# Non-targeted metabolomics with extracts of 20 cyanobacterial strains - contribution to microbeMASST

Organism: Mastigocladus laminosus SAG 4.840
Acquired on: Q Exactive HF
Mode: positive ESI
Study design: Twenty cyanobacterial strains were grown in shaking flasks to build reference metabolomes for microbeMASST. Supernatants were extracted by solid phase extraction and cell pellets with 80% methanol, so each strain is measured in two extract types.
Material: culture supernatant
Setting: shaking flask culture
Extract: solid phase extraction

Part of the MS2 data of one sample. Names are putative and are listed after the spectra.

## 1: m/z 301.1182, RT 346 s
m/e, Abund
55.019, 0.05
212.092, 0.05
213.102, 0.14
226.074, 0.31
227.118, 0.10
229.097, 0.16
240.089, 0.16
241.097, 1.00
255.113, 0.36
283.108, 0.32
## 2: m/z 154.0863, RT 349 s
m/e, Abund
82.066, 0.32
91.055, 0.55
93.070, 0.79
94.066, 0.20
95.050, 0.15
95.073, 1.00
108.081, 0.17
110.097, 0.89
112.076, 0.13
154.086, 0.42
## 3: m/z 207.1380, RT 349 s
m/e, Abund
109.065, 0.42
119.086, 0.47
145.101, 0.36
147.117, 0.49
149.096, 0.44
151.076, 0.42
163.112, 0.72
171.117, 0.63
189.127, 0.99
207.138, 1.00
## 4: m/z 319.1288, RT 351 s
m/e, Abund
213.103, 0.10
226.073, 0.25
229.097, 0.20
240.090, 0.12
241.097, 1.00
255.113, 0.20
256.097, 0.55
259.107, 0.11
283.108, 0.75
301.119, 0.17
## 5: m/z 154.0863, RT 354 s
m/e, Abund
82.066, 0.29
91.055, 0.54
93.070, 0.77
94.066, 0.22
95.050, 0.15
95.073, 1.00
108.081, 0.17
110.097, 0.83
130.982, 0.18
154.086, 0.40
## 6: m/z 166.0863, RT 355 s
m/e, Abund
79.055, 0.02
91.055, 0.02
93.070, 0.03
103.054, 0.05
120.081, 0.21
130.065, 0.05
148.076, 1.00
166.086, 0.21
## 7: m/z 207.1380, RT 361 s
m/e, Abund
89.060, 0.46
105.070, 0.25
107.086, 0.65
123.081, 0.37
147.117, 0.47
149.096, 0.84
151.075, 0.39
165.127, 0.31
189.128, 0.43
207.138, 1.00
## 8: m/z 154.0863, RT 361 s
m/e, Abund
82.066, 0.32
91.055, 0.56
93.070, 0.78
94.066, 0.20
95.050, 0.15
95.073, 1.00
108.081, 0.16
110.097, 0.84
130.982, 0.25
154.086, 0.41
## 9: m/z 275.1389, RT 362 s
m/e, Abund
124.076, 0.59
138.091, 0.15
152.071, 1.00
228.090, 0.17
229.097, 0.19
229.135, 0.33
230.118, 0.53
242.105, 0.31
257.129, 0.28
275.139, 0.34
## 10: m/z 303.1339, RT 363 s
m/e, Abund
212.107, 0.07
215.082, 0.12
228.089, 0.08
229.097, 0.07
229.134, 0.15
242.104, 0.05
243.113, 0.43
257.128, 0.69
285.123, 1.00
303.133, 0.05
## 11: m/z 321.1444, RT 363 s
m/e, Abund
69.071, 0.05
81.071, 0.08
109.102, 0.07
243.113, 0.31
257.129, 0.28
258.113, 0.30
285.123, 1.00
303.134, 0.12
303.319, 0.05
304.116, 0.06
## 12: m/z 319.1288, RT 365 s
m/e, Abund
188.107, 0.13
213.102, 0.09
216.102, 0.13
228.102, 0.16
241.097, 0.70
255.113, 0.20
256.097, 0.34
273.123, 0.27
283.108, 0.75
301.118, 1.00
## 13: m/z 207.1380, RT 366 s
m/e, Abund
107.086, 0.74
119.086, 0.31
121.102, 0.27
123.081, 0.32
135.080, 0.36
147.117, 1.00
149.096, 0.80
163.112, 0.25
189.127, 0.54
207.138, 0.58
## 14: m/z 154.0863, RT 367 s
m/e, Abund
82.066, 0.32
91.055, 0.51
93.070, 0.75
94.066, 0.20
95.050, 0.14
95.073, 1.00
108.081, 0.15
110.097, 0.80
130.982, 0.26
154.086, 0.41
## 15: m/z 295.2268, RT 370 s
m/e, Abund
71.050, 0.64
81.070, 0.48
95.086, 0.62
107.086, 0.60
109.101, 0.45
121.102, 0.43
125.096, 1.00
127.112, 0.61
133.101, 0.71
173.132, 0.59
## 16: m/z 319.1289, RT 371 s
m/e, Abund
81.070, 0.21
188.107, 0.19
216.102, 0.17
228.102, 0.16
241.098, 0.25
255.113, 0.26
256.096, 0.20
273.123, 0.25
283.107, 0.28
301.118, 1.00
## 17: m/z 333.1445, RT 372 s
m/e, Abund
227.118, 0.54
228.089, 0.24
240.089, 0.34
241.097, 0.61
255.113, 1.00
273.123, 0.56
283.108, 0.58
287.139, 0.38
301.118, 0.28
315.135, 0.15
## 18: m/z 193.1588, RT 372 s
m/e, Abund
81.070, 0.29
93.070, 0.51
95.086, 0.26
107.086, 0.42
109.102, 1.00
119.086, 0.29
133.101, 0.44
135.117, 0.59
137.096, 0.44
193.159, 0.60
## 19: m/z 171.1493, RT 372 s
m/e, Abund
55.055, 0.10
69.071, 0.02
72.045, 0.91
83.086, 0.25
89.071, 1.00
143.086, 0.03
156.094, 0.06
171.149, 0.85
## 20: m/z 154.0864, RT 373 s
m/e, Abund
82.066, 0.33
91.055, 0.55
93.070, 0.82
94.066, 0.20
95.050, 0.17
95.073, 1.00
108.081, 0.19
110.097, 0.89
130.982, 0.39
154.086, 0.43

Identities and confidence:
1 (301.1182): C16H17N2O4+; most likely C16H16N2O4 as [M+H]+. No structure assigned. (p = 0.91).
Candidates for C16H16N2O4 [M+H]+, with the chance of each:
- 14% C=CC1=C(C)C(=CC2=NC(=O)C(CCC(=O)O)=C2C)NC1=O
- 86% not listed
Peak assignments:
- 55.019 = C3H3O+
- 212.092 = C10H14NO4+ (C6H3N lost)
- 213.102 = C13H13N2O+ (C3H4O3 lost)
- 226.074 = C13H10N2O2+•
- 227.118 = C14H15N2O+ (C2H2O3 lost)
- 229.097 = C13H13N2O2+ (C3H4O2 lost)
- 240.089 = C14H12N2O2+•
- 241.097 = C14H13N2O2+ (C2H4O2 lost)
- 255.113 = C15H15N2O2+ (CH2O2 lost)
- 283.108 = C16H15N2O3+ (H2O lost)
2 (154.0863): The ion is C8H12NO2+. (p = 1.00).
Peak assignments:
- 82.066 = C5H8N+ (C3H4O2 lost)
- 91.055 = C7H7+ (CH5NO2 lost)
- 93.070 = C7H9+ (CH3NO2 lost)
- 94.066 = C6H8N+ (C2H4O2 lost)
- 95.050 = C6H7O+ (C2H5NO lost)
- 108.081 = C7H10N+ (CH2O2 lost)
- 110.097 = C7H12N+ (CO2 lost)
- 112.076 = C6H10NO+ (C2H2O lost)
- 154.086 = C8H12NO2+ precursor
3 (207.1380): The ion is C13H19O2+. (p = 1.00).
Peak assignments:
- 109.065 = C7H9O+ (C6H10O lost)
- 119.086 = C9H11+ (C4H8O2 lost)
- 145.101 = C11H13+ (C2H6O2 lost)
- 147.117 = C11H15+ (C2H4O2 lost)
- 149.096 = C10H13O+ (C3H6O lost)
- 151.076 = C9H11O2+ (C4H8 lost)
- 163.112 = C11H15O+ (C2H4O lost)
- 171.117 = C13H15+ (2 H2O lost)
- 189.127 = C13H17O+ (H2O lost)
- 207.138 = C13H19O2+ precursor
4 (319.1288): C16H19N2O5+; most likely C16H18N2O5 as [M+H]+. No structure assigned.
Candidates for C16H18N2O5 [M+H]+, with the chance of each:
- 19% C=CC1=C(C)C(=O)NC1(O)C=C1NC(=O)C(CCC(=O)O)=C1C
- 8% C=CC1=C(C)C(=O)NC1=CC1(O)NC(=O)C(CCC(=O)O)=C1C
- 6% C=CC1=C(C)C(O)(C=C2NC(=O)C(CCC(=O)O)=C2C)NC1=O
- 67% not listed
Peak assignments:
- 213.103 = C13H13N2O+
- 229.097 = C13H13N2O2+ (C3H6O3 lost)
- 240.090 = C14H12N2O2+•
- 241.097 = C14H13N2O2+ (C2H6O3 lost)
- 255.113 = C15H15N2O2+ (CH2O2 + H2O lost)
- 256.097 = C15H14NO3+ (CH5NO2 lost)
- 283.108 = C16H15N2O3+ (2 H2O lost)
- 301.119 = C16H17N2O4+ (H2O lost)
5 (154.0863): The ion is C8H12NO2+. (p = 1.00).
Peak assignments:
- 82.066 = C5H8N+ (C3H4O2 lost)
- 91.055 = C7H7+ (CH5NO2 lost)
- 93.070 = C7H9+ (CH3NO2 lost)
- 94.066 = C6H8N+ (C2H4O2 lost)
- 95.050 = C6H7O+ (C2H5NO lost)
- 108.081 = C7H10N+ (CH2O2 lost)
- 110.097 = C7H12N+ (CO2 lost)
- 154.086 = C8H12NO2+ precursor
6 (166.0863): The ion is C9H12NO2+. May be an in-source fragment. (p = 1.00).
Peak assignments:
- 103.054 = C8H7+ (CH5NO2 lost)
- 120.081 = C8H10N+ (CH2O2 lost)
- 130.065 = C9H8N+ (2 H2O lost)
- 148.076 = C9H10NO+ (H2O lost)
- 166.086 = C9H12NO2+ precursor
7 (207.1380): The ion is C13H19O2+. (p = 1.00).
Peak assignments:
- 105.070 = C8H9+
- 107.086 = C8H11+
- 123.081 = C8H11O+ (C5H8O lost)
- 147.117 = C11H15+ (C2H4O2 lost)
- 149.096 = C10H13O+ (C3H6O lost)
- 151.075 = C9H11O2+ (C4H8 lost)
- 165.127 = C11H17O+ (C2H2O lost)
- 189.128 = C13H17O+ (H2O lost)
- 207.138 = C13H19O2+ precursor
8 (154.0863): The ion is C8H12NO2+.
Peak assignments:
- 82.066 = C5H8N+ (C3H4O2 lost)
- 91.055 = C7H7+ (CH5NO2 lost)
- 93.070 = C7H9+ (CH3NO2 lost)
- 94.066 = C6H8N+ (C2H4O2 lost)
- 95.050 = C6H7O+ (C2H5NO lost)
- 108.081 = C7H10N+ (CH2O2 lost)
- 110.097 = C7H12N+ (CO2 lost)
- 154.086 = C8H12NO2+ precursor
9 (275.1389): C15H19N2O3+; most likely C15H18N2O3 as [M+H]+. No structure assigned.
Peak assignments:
- 124.076 = C7H10NO+
- 138.091 = C8H12NO+
- 152.071 = C8H10NO2+
- 228.090 = C13H12N2O2+•
- 229.097 = C13H13N2O2+ (C2H6O lost)
- 229.135 = C14H17N2O+ (CH2O2 lost)
- 230.118 = C14H16NO2+ (CH3NO lost)
- 257.129 = C15H17N2O2+ (H2O lost)
- 275.139 = C15H19N2O3+ precursor
10 (303.1339): The ion is C16H19N2O4+. (p = 1.00).
Peak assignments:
- 212.107 = C14H14NO+ (C2H5NO3 lost)
- 215.082 = C12H11N2O2+ (C4H8O2 lost)
- 229.097 = C13H13N2O2+ (C3H6O2 lost)
- 229.134 = C14H17N2O+ (C2H2O3 lost)
- 243.113 = C14H15N2O2+ (C2H4O2 lost)
- 257.128 = C15H17N2O2+ (CH2O2 lost)
- 285.123 = C16H17N2O3+ (H2O lost)
- 303.133 = C16H19N2O4+ precursor
11 (321.1444): C16H21N2O5+; most likely C16H20N2O5 as [M+H]+. No structure assigned. (p = 0.84).
Peak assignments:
- 69.071 = C5H9+
- 81.071 = C6H9+
- 109.102 = C8H13+
- 243.113 = C14H15N2O2+ (C2H6O3 lost)
- 257.129 = C15H17N2O2+ (CH2O2 + H2O lost)
- 258.113 = C15H16NO3+ (CH5NO2 lost)
- 285.123 = C16H17N2O3+ (2 H2O lost)
- 303.134 = C16H19N2O4+ (H2O lost)
12 (319.1288): C16H19N2O5+; most likely C16H18N2O5 as [M+H]+. No structure assigned. (p = 0.95).
Peak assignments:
- 188.107 = C12H14NO+
- 213.102 = C13H13N2O+
- 216.102 = C13H14NO2+
- 228.102 = C14H14NO2+ (C2H5NO3 lost)
- 241.097 = C14H13N2O2+ (C2H6O3 lost)
- 255.113 = C15H15N2O2+ (CH2O2 + H2O lost)
- 256.097 = C15H14NO3+ (CH5NO2 lost)
- 273.123 = C15H17N2O3+ (CH2O2 lost)
- 283.108 = C16H15N2O3+ (2 H2O lost)
- 301.118 = C16H17N2O4+ (H2O lost)
13 (207.1380): C13H19O2+; most likely C13H18O2 as [M+H]+. No structure assigned.
Candidates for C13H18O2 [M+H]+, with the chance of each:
- 7% 4-Oxo-b-ionone, CC(=O)C=CC1=C(C)C(=O)CCC1(C)C
- 6% CC1=CCC2(O1)C(C)=CC(=O)CC2(C)C
- 5% 3,5,5-trimethyl-4-[(E)-3-oxobut-1-enyl]cyclohex-3-en-1-one, CC(=O)C=CC1=C(C)CC(=O)CC1(C)C
- 82% not listed
Peak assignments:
- 107.086 = C8H11+
- 119.086 = C9H11+ (C4H8O2 lost)
- 121.102 = C9H13+ (C4H6O2 lost)
- 123.081 = C8H11O+ (C5H8O lost)
- 135.080 = C9H11O+ (C4H8O lost)
- 147.117 = C11H15+ (C2H4O2 lost)
- 149.096 = C10H13O+ (C3H6O lost)
- 163.112 = C11H15O+ (C2H4O lost)
- 189.127 = C13H17O+ (H2O lost)
- 207.138 = C13H19O2+ precursor
14 (154.0863): The ion is C8H12NO2+. (p = 1.00).
Peak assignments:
- 82.066 = C5H8N+ (C3H4O2 lost)
- 91.055 = C7H7+ (CH5NO2 lost)
- 93.070 = C7H9+ (CH3NO2 lost)
- 94.066 = C6H8N+ (C2H4O2 lost)
- 95.050 = C6H7O+ (C2H5NO lost)
- 108.081 = C7H10N+ (CH2O2 lost)
- 110.097 = C7H12N+ (CO2 lost)
- 154.086 = C8H12NO2+ precursor
15 (295.2268): Ion C18H31O3+; neutral C18H30O3, RDBE 4; structure open.
Peak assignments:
- 71.050 = C4H7O+
- 81.070 = C6H9+
- 95.086 = C7H11+
- 107.086 = C8H11+
- 109.101 = C8H13+
- 121.102 = C9H13+
- 125.096 = C8H13O+
- 127.112 = C8H15O+
- 133.101 = C10H13+
16 (319.1289): C16H19N2O5+; most likely C16H18N2O5 as [M+H]+. No structure assigned. (p = 0.90).
Peak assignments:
- 81.070 = C6H9+
- 188.107 = C12H14NO+
- 216.102 = C13H14NO2+
- 228.102 = C14H14NO2+ (C2H5NO3 lost)
- 241.098 = C14H13N2O2+ (C2H6O3 lost)
- 255.113 = C15H15N2O2+ (CH2O2 + H2O lost)
- 301.118 = C16H17N2O4+ (H2O lost)
17 (333.1445): C17H21N2O5+; most likely C17H20N2O5 as [M+H]+. No structure assigned. (p = 0.77).
Peak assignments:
- 227.118 = C14H15N2O+
- 240.089 = C14H12N2O2+•
- 241.097 = C14H13N2O2+ (C3H8O3 lost)
- 255.113 = C15H15N2O2+ (C2H6O3 lost)
- 283.108 = C16H15N2O3+ (CH6O2 lost)
- 287.139 = C16H19N2O3+ (CH2O2 lost)
- 301.118 = C16H17N2O4+ (CH4O lost)
- 315.135 = C17H19N2O4+ (H2O lost)
18 (193.1588): C13H21O+; most likely C13H20O as [M+H]+. No structure assigned.
Candidates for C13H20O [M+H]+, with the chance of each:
- 13% Ionone, CC(=O)C=CC1C(C)=CCCC1(C)C
- 13% pseudoionone, CC(=O)C=CC=C(C)CCC=C(C)C
- 3% Edulan II, CC1CC=C2C(C)(C)CC=CC2(C)O1
- 71% not listed
Peak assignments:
- 81.070 = C6H9+
- 93.070 = C7H9+
- 95.086 = C7H11+ (C6H10O lost)
- 107.086 = C8H11+ (C5H10O lost)
- 109.102 = C8H13+ (C5H8O lost)
- 119.086 = C9H11+ (C4H10O lost)
- 133.101 = C10H13+ (C3H8O lost)
- 135.117 = C10H15+ (C3H6O lost)
- 137.096 = C9H13O+ (C4H8 lost)
- 193.159 = C13H21O+ precursor
19 (171.1493): C9H19N2O+; most likely C9H18N2O as [M+H]+. No structure assigned. (p = 0.90).
Candidates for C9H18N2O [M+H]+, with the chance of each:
- 28% 3-Cyclohexyl-1,1-dimethylurea, CN(C)C(=O)NC1CCCCC1
- 72% not listed
Peak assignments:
- 55.055 = C4H7+
- 72.045 = C3H6NO+ (C6H13N lost)
- 83.086 = C6H11+ (C3H8N2O lost)
- 89.071 = C3H9N2O+ (C6H10 lost)
- 171.149 = C9H19N2O+ precursor
20 (154.0864): The ion is C8H12NO2+.
Peak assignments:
- 82.066 = C5H8N+ (C3H4O2 lost)
- 91.055 = C7H7+ (CH5NO2 lost)
- 93.070 = C7H9+ (CH3NO2 lost)
- 94.066 = C6H8N+ (C2H4O2 lost)
- 95.050 = C6H7O+ (C2H5NO lost)
- 108.081 = C7H10N+ (CH2O2 lost)
- 110.097 = C7H12N+ (CO2 lost)
- 154.086 = C8H12NO2+ precursor
